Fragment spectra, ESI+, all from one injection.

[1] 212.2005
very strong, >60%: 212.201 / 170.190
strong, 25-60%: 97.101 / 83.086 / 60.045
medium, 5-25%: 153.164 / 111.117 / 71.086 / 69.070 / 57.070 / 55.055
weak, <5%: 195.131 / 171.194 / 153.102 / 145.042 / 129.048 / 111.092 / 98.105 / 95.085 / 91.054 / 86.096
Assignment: Ion formula C13H26NO+; adduct and structure open. Retention 11.8 min.
Peak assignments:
- 55.055 C4H7+
- 57.070 C4H9+
- 60.045 C2H6NO+
- 69.070 C5H9+
- 71.086 C5H11+
- 83.086 C6H11+
- 86.096 C5H12N+
- 91.054 C7H7+
- 95.085 C7H11+
- 97.101 C7H13+
- 111.117 C8H15+
- 153.164 C11H21+ loss of C2H5NO
- 170.190 C11H24N+ loss of C2H2O
- 212.201 C13H26NO+ (precursor)

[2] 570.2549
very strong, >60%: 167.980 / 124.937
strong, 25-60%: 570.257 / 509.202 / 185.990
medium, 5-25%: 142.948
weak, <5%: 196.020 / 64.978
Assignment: Not annotated. Retention 11.8 min.

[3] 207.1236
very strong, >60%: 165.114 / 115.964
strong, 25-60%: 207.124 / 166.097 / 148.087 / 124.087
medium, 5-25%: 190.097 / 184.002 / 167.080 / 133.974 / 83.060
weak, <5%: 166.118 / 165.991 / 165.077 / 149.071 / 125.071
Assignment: Ion formula C10H15N4O+; adduct and structure open. Retention 11.7 min.
Peak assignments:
- 83.060 C4H7N2+
- 124.087 C6H10N3+ loss of C4H5NO
- 148.087 C8H10N3+ loss of C2H5NO
- 165.114 C8H13N4+ loss of C2H2O
- 166.097 C8H12N3O+ loss of C2H3N
- 190.097 C10H12N3O+ loss of NH3
- 207.124 C10H15N4O+ (precursor)

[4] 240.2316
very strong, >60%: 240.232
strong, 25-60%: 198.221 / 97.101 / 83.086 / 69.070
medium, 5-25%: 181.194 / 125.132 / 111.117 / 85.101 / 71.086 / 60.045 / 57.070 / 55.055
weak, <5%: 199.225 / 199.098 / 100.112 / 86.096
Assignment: Ion formula C15H30NO+; adduct and structure open. Retention 11.8 min.
Peak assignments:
- 55.055 C4H7+
- 57.070 C4H9+
- 60.045 C2H6NO+
- 69.070 C5H9+
- 71.086 C5H11+
- 83.086 C6H11+
- 85.101 C6H13+
- 86.096 C5H12N+
- 97.101 C7H13+
- 100.112 C6H14N+
- 111.117 C8H15+
- 125.132 C9H17+
- 181.194 C13H25+ loss of C2H5NO
- 198.221 C13H28N+ loss of C2H2O
- 240.232 C15H30NO+ (precursor)

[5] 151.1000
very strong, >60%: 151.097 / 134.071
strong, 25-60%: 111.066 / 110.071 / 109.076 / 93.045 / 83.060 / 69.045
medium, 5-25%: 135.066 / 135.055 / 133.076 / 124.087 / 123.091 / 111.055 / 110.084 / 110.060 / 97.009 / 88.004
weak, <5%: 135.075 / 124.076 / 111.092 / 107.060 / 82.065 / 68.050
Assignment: Ion formula C7H11N4+; adduct and structure open. Retention 11.8 min.
Peak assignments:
- 68.050 C4H6N+ loss of C3H5N3
- 69.045 C3H5N2+ loss of C4H6N2
- 83.060 C4H7N2+ loss of C3H4N2
- 93.045 C5H5N2+ loss of C2H6N2
- 109.076 C6H9N2+ loss of CH2N2
- 110.071 C5H8N3+ loss of C2H3N
- 111.066 C4H7N4+ loss of C3H4
- 124.087 C6H10N3+ loss of HCN
- 134.071 C7H8N3+ loss of NH3
- 135.066 C6H7N4+ loss of CH4
- 151.097 C7H11N4+ (precursor)

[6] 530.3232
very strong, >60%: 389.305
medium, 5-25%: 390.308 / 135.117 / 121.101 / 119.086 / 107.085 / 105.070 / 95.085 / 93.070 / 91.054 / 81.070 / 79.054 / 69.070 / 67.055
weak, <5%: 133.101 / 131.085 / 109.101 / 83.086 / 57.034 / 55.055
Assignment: Fragments are those of a lysophosphatidylethanolamine. Mass fits LPE 22:4, C27H48NO7P, as [M+H]+. The chain is known only by its carbons and double bonds. Retention 11.9 min.
Peak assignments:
- 55.055 C4H7+
- 57.034 C3H5O+
- 67.055 C5H7+
- 69.070 C5H9+
- 79.054 C6H7+
- 81.070 C6H9+
- 83.086 C6H11+
- 91.054 C7H7+
- 93.070 C7H9+
- 95.085 C7H11+
- 105.070 C8H9+
- 107.085 C8H11+
- 109.101 C8H13+
- 119.086 C9H11+
- 121.101 C9H13+
- 133.101 C10H13+
- 135.117 C10H15+
- 389.305 C25H41O3+

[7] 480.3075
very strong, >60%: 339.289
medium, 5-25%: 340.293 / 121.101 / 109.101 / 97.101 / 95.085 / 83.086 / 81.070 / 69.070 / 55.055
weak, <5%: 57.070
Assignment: LPE 18:1, C23H46NO7P, [M+H]+; lysophosphatidylethanolamine by its class-specific fragments. Retention 11.8 min.
Peak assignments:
- 55.055 C4H7+
- 69.070 C5H9+
- 81.070 C6H9+
- 83.086 C6H11+
- 95.085 C7H11+
- 97.101 C7H13+
- 109.101 C8H13+
- 121.101 C9H13+
- 339.289 C21H39O3+

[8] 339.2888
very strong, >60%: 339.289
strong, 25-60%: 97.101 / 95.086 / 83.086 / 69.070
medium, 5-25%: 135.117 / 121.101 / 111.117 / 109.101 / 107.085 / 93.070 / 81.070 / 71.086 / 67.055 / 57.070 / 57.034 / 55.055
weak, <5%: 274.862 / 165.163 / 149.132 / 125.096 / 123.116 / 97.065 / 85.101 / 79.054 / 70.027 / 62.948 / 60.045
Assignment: Ion formula C21H39O3+; adduct and structure open. Likely class: Glycerolipids. Retention 11.9 min.
Peak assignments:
- 55.055 C4H7+
- 57.034 C3H5O+
- 57.070 C4H9+
- 67.055 C5H7+
- 69.070 C5H9+
- 71.086 C5H11+
- 79.054 C6H7+
- 81.070 C6H9+
- 83.086 C6H11+
- 85.101 C6H13+
- 93.070 C7H9+
- 95.086 C7H11+
- 97.065 C6H9O+
- 97.101 C7H13+
- 107.085 C8H11+
- 109.101 C8H13+
- 111.117 C8H15+
- 121.101 C9H13+
- 123.116 C9H15+
- 125.096 C8H13O+
- 135.117 C10H15+
- 149.132 C11H17+
- 165.163 C12H21+
- 339.289 C21H39O3+ (precursor)

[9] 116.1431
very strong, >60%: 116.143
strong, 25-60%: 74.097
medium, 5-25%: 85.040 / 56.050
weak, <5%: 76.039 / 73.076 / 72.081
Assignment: Ion C7H18N+, likely [M+H]+ of C7H17N; structure open. Likely class: Organonitrogen compounds. Retention 11.8 min.
Chance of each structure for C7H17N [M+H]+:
- N-methyl-N-propan-2-ylpropan-2-amine, CC(C)N(C)C(C)C 0.10
- none of these 0.90
Peak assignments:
- 74.097 C4H12N+ loss of C3H6
- 116.143 C7H18N+ (precursor)

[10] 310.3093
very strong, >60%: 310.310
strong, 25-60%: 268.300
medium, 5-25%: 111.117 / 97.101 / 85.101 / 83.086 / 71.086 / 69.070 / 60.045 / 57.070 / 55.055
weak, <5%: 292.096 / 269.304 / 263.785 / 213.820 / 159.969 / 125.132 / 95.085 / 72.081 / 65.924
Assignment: Ion formula C20H40NO+; adduct and structure open. Retention 11.8 min.
Chance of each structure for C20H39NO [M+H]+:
- N-[(Z)-octadec-9-enyl]acetamide, CCCCCCCCC=CCCCCCCCCNC(C)=O 0.30
- none of these 0.70
Peak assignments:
- 55.055 C4H7+
- 57.070 C4H9+
- 60.045 C2H6NO+
- 69.070 C5H9+
- 71.086 C5H11+
- 72.081 C4H10N+
- 83.086 C6H11+
- 85.101 C6H13+
- 95.085 C7H11+
- 97.101 C7H13+
- 111.117 C8H15+
- 125.132 C9H17+
- 268.300 C18H38N+ loss of C2H2O
- 310.310 C20H40NO+ (precursor)

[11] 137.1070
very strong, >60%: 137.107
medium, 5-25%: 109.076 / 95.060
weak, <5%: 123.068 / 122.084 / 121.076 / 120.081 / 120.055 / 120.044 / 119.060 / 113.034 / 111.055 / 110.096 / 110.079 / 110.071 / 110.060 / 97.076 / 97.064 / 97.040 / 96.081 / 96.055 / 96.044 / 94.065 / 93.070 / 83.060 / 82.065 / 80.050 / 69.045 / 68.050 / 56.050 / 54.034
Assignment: Ion formula C8H13N2+; adduct and structure open. Retention 11.7 min.
Peak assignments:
- 54.034 C3H4N+ loss of C5H9N
- 56.050 C3H6N+ loss of C5H7N
- 68.050 C4H6N+ loss of C4H7N
- 69.045 C3H5N2+ loss of C5H8
- 80.050 C5H6N+ loss of C3H7N
- 82.065 C5H8N+ loss of C3H5N
- 83.060 C4H7N2+ loss of C4H6
- 93.070 C7H9+ loss of CH4N2
- 94.065 C6H8N+ loss of C2H5N
- 95.060 C5H7N2+ loss of C3H6
- 96.081 C6H10N+ loss of C2H3N
- 97.076 C5H9N2+ loss of C3H4
- 109.076 C6H9N2+ loss of C2H4
- 110.096 C7H12N+ loss of HCN
- 120.081 C8H10N+ loss of NH3
- 121.076 C7H9N2+ loss of CH4
- 122.084 C7H10N2+•
- 137.107 C8H13N2+ (precursor)

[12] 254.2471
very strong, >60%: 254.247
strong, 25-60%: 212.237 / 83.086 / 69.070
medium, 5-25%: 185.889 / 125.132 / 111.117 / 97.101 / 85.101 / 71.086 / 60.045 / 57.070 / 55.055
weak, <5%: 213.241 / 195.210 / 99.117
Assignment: Ion C16H32NO+, likely [M+H]+ of C16H31NO; structure open. Retention 11.8 min.
Peak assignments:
- 55.055 C4H7+
- 57.070 C4H9+
- 60.045 C2H6NO+
- 69.070 C5H9+
- 71.086 C5H11+
- 83.086 C6H11+
- 85.101 C6H13+
- 97.101 C7H13+
- 111.117 C8H15+
- 125.132 C9H17+
- 195.210 C14H27+ loss of C2H5NO
- 212.237 C14H30N+ loss of C2H2O
- 254.247 C16H32NO+ (precursor)

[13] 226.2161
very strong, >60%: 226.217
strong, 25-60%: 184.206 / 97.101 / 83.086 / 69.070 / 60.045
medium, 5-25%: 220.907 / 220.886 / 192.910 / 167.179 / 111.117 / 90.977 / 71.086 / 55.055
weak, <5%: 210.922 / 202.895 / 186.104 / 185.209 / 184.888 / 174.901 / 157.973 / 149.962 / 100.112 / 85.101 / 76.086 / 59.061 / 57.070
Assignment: Ion formula C14H28NO+; adduct and structure open. Retention 11.8 min.
Peak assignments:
- 55.055 C4H7+
- 57.070 C4H9+
- 60.045 C2H6NO+
- 69.070 C5H9+
- 71.086 C5H11+
- 83.086 C6H11+
- 85.101 C6H13+
- 97.101 C7H13+
- 111.117 C8H15+
- 167.179 C12H23+ loss of C2H5NO
- 184.206 C12H26N+ loss of C2H2O
- 226.217 C14H28NO+ (precursor)

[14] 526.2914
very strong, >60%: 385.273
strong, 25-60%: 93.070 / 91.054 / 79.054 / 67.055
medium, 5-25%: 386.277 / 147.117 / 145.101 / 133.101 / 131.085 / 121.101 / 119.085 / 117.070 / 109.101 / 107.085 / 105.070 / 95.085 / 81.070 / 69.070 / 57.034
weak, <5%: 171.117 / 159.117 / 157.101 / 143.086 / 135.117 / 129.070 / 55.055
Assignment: lysophosphatidylethanolamine; LPE 22:6; C27H44NO7P; [M+H]+. Retention 11.8 min.
Peak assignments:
- 55.055 C4H7+
- 57.034 C3H5O+
- 67.055 C5H7+
- 69.070 C5H9+
- 79.054 C6H7+
- 81.070 C6H9+
- 91.054 C7H7+
- 93.070 C7H9+
- 95.085 C7H11+
- 105.070 C8H9+
- 107.085 C8H11+
- 109.101 C8H13+
- 117.070 C9H9+
- 119.085 C9H11+
- 121.101 C9H13+
- 129.070 C10H9+
- 131.085 C10H11+
- 133.101 C10H13+
- 143.086 C11H11+
- 145.101 C11H13+
- 147.117 C11H15+
- 159.117 C12H15+
- 385.273 C25H37O3+

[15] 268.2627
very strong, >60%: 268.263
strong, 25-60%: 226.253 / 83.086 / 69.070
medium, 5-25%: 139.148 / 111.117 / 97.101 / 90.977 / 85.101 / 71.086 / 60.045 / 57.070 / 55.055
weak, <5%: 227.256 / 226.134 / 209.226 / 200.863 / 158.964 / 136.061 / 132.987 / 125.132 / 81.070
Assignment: Tentative composition C17H34NO+. Retention 11.8 min.
Peak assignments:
- 55.055 C4H7+
- 57.070 C4H9+
- 60.045 C2H6NO+
- 69.070 C5H9+
- 71.086 C5H11+
- 83.086 C6H11+
- 85.101 C6H13+
- 97.101 C7H13+
- 111.117 C8H15+
- 125.132 C9H17+
- 139.148 C10H19+
- 226.253 C15H32N+ loss of C2H2O
- 268.263 C17H34NO+ (precursor)

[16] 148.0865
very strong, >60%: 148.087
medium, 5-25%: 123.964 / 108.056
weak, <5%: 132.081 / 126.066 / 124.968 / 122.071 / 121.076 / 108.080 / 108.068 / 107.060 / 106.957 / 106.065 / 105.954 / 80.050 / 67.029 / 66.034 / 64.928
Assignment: Ion formula C8H10N3+; adduct and structure open. Retention 11.7 min.
Peak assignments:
- 66.034 C4H4N+ loss of C4H6N2
- 67.029 C3H3N2+ loss of C5H7N
- 80.050 C5H6N+ loss of C3H4N2
- 106.065 C7H8N+ loss of CH2N2
- 107.060 C6H7N2+ loss of C2H3N
- 108.056 C5H6N3+ loss of C3H4
- 108.068 C6H8N2+•
- 108.080 C7H10N+ loss of CN2
- 121.076 C7H9N2+ loss of HCN
- 122.071 C6H8N3+ loss of C2H2
- 148.087 C8H10N3+ (precursor)

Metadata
Source: Mus musculus
MS platform: Q Exactive
Preparation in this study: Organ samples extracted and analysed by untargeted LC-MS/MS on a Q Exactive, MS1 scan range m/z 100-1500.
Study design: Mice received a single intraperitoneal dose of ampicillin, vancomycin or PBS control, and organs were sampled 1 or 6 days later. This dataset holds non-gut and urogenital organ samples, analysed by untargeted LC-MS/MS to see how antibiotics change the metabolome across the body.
Sample: material: brain; sex: female
Title: ABX 3D Mouse Plates 22-28
